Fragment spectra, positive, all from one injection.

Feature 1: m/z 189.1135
189.1133 ... 100 precursor; 107.0606 ... 88 C6H7N2+; 148.0868 ... 88 C8H10N3+; 66.0344 ... 29 C4H4N+; 149.0944 ... 14 C8H11N3+•; 162.1025 ... 10 C9H12N3+; 172.0867 ... 10 C10H10N3+; 121.0761 ... 6 C7H9N2+; 147.0664 ... 5 C7H7N4+; 120.9650 ... 5
Ion formula C10H13N4+; adduct and structure open. tR 11.7 min.

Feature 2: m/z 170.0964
170.0962 ... 100 precursor; 93.0576 ... 23 C6H7N+•; 92.0498 ... 16 C6H6N+; 124.0869 ... 13; 83.0608 ... 5; 59.0610 ... 5; 98.0715 ... 4; 56.0502 ... 3 C3H6N+; 97.0763 ... 2; 125.0709 ... 2
Ion formula C12H12N+; adduct and structure open. tR 11.7 min.

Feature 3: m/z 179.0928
137.0821 ... 100 C6H9N4+; 56.0138 ... 55 C2H2NO+; 179.0927 ... 42 precursor; 95.0607 ... 36 C5H7N2+; 97.0400 ... 31 C4H5N2O+; 138.1025 ... 14; 110.0715 ... 13 C5H8N3+; 68.0501 ... 12 C4H6N+; 136.0869 ... 12 C7H10N3+; 162.1024 ... 11
Ion formula C8H11N4O+; adduct and structure open. tR 11.6 min.

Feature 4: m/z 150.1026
150.1023 ... 100 precursor; 67.0297 ... 65 C3H3N2+; 68.0330 ... 44; 109.0765 ... 29 C6H9N2+; 110.0841 ... 28; 68.0500 ... 16 C4H6N+; 133.0759 ... 11 C8H9N2+; 123.0916 ... 11 C7H11N2+; 68.0272 ... 10; 107.0605 ... 9 C6H7N2+
Ion formula C8H12N3+; adduct and structure open. tR 11.7 min.

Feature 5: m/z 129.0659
59.0611 ... 100 C2H7N2+; 112.0951 ... 74; 60.0451 ... 64 C2H6NO+; 83.0608 ... 48 C4H7N2+; 70.0657 ... 40 C4H8N+; 87.0921 ... 28; 84.0448 ... 18 C4H6NO+; 129.0661 ... 18 precursor; 71.0691 ... 17; 111.0919 ... 14
Ion formula C5H9N2O2+; adduct and structure open. tR 11.7 min.

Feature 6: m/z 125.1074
83.0608 ... 100 C4H7N2+; 125.1070 ... 42 precursor; 82.0656 ... 12 C5H8N+; 108.0809 ... 12 C7H10N+; 84.0560 ... 11; 84.0812 ... 9 C5H10N+; 84.0449 ... 8; 97.0765 ... 8 C5H9N2+; 84.0639 ... 7; 56.0502 ... 5 C3H6N+
Ion formula C7H13N2+; adduct and structure open. tR 11.6 min.

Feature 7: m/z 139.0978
139.0978 ... 100 precursor; 122.0713 ... 47 C6H8N3+; 97.0764 ... 36 C5H9N2+; 111.0918 ... 18; 98.0481 ... 17; 112.0870 ... 17 C5H10N3+; 70.0656 ... 16 C4H8N+; 81.0453 ... 15 C4H5N2+; 56.0503 ... 15 C3H6N+; 98.0719 ... 13 C4H8N3+
Likely formula C6H10N4 ([M+H]+, ion C6H11N4+). tR 11.7 min.

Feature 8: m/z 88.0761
88.0761 ... 100 precursor; 70.0657 ... 35 C4H8N+; 71.0690 ... 8; 60.0451 ... 7 C2H6NO+; 58.0659 ... 6 C3H8N+; 71.0133 ... 3; 71.0497 ... 2 C4H7O+
Likely formula C4H9NO ([M+H]+, ion C4H10NO+). tR 11.6 min.
Possible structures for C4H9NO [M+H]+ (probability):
- 2-(1-Aziridinyl)ethanol, OCCN1CC1: 9%
- pyrrolidin-3-ol, OC1CCNC1: 4%
- none of these: 87%

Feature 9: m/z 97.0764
97.0764 ... 100 precursor; 56.0502 ... 21 C3H6N+; 70.0657 ... 13 C4H8N+; 80.0500 ... 8 C5H6N+; 82.0530 ... 4; 57.0580 ... 2; 68.0500 ... 1 C4H6N+; 54.0346 ... 1 C3H4N+; 69.0452 ... 1; 53.0393 ... 1
Ion formula C5H9N2+; adduct and structure open. tR 11.6 min.

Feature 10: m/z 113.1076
83.0608 ... 100 C4H7N2+; 54.0345 ... 16 C3H4N+; 96.0811 ... 12 C6H10N+; 70.0657 ... 11 C4H8N+; 113.1074 ... 10 precursor; 60.0451 ... 7; 95.0607 ... 6; 86.0604 ... 6; 70.0292 ... 4; 58.0658 ... 4
Likely formula C6H12N2 ([M+H]+, ion C6H13N2+). tR 11.7 min.

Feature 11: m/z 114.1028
114.1026 ... 100 precursor; 97.0763 ... 56 C5H9N2+; 70.0657 ... 37 C4H8N+; 84.0641 ... 36; 72.0813 ... 34 C4H10N+; 79.0548 ... 24; 96.0811 ... 22; 69.0704 ... 19; 58.0658 ... 19 C3H8N+; 56.0502 ... 14 C3H6N+
Ion formula C5H12N3+; adduct and structure open. tR 11.6 min.

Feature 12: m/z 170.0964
170.0961 ... 100 precursor; 93.0576 ... 24 C6H7N+•; 92.0498 ... 16 C6H6N+; 124.0869 ... 13; 83.0608 ... 4; 98.0714 ... 4; 59.0610 ... 3; 153.0699 ... 2 C12H9+; 97.0762 ... 2; 56.0501 ... 2 C3H6N+
Ion formula C12H12N+; adduct and structure open. tR 11.5 min.

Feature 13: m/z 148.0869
148.0868 ... 100 precursor; 107.0606 ... 48 C6H7N2+; 66.0344 ... 20 C4H4N+; 105.0701 ... 8; 121.0762 ... 7 C7H9N2+; 80.0500 ... 6 C5H6N+; 108.0685 ... 5 C6H8N2+•; 94.0654 ... 2; 131.0601 ... 2; 67.0299 ... 2
Ion formula C8H10N3+; adduct and structure open. tR 11.7 min.

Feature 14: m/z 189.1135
107.0606 ... 100 C6H7N2+; 148.0867 ... 95 C8H10N3+; 189.1133 ... 79 precursor; 66.0344 ... 31 C4H4N+; 172.0864 ... 9 C10H10N3+; 149.0943 ... 7; 162.1017 ... 7; 121.0763 ... 6 C7H9N2+; 120.9650 ... 6; 134.0710 ... 5 C7H8N3+
Ion formula C10H13N4+; adduct and structure open. tR 11.5 min.

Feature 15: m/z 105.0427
64.0188 ... 100 C4H2N+; 105.0450 ... 53 precursor; 55.0186 ... 32; 54.0346 ... 4; 78.0344 ... 4 C5H4N+
Ion formula C6H5N2+; adduct and structure open. tR 11.7 min.

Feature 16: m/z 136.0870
136.0869 ... 100 precursor; 109.0762 ... 41 C6H9N2+; 96.0685 ... 31; 95.0607 ... 30 C5H7N2+; 68.0500 ... 17 C4H6N+; 54.0346 ... 7 C3H4N+; 119.0604 ... 6 C7H7N2+; 91.0546 ... 4; 93.0450 ... 3 C5H5N2+; 82.0655 ... 3 C5H8N+
Ion formula C7H10N3+; adduct and structure open. tR 11.7 min.

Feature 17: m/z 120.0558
120.0557 ... 100 precursor; 93.0451 ... 38 C5H5N2+; 79.0296 ... 17 C4H3N2+; 80.0373 ... 8 C4H4N2+•; 52.0189 ... 6 C3H2N+; 66.0344 ... 5 C4H4N+; 103.0544 ... 4; 68.0500 ... 1; 74.0605 ... 1; 111.0548 ... 1
Ion formula C6H6N3+; adduct and structure open. tR 11.6 min.

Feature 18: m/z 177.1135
177.1133 ... 100 precursor; 136.0869 ... 47 C7H10N3+; 95.0607 ... 32 C5H7N2+; 109.0762 ... 21 C6H9N2+; 122.0715 ... 20 C6H8N3+; 54.0345 ... 17 C3H4N+; 137.0948 ... 15 C7H11N3+•; 134.0713 ... 12 C7H8N3+; 135.0665 ... 12 C6H7N4+; 68.0501 ... 11 C4H6N+
Ion formula C9H13N4+; adduct and structure open. tR 11.7 min.

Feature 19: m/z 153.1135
112.0872 ... 100 C5H10N3+; 111.0919 ... 71 C6H11N2+; 72.0450 ... 61; 95.0608 ... 52 C5H7N2+; 112.0507 ... 40; 136.0869 ... 38 C7H10N3+; 137.1074 ... 32; 113.0709 ... 30; 70.0656 ... 28 C4H8N+; 113.1074 ... 26 C6H13N2+
Ion formula C7H13N4+; adduct and structure open. tR 11.7 min.

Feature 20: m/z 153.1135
112.0871 ... 100 C5H10N3+; 153.1131 ... 74 precursor; 136.0868 ... 42 C7H10N3+; 110.0715 ... 28 C5H8N3+; 95.0607 ... 28 C5H7N2+; 111.0917 ... 23 C6H11N2+; 70.0657 ... 22 C4H8N+; 85.0764 ... 17 C4H9N2+; 71.0609 ... 13 C3H7N2+; 111.0798 ... 13
Ion formula C7H13N4+; adduct and structure open. tR 11.6 min.

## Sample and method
Instrument: Q Exactive Plus
Setting: city: Thomaston
Material: backyard soil
Method: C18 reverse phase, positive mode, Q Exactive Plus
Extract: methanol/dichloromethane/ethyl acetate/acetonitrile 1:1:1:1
State: GA
Project: Universtiy of Oklahoma USA soils 2019
Tags: soil, citizen science
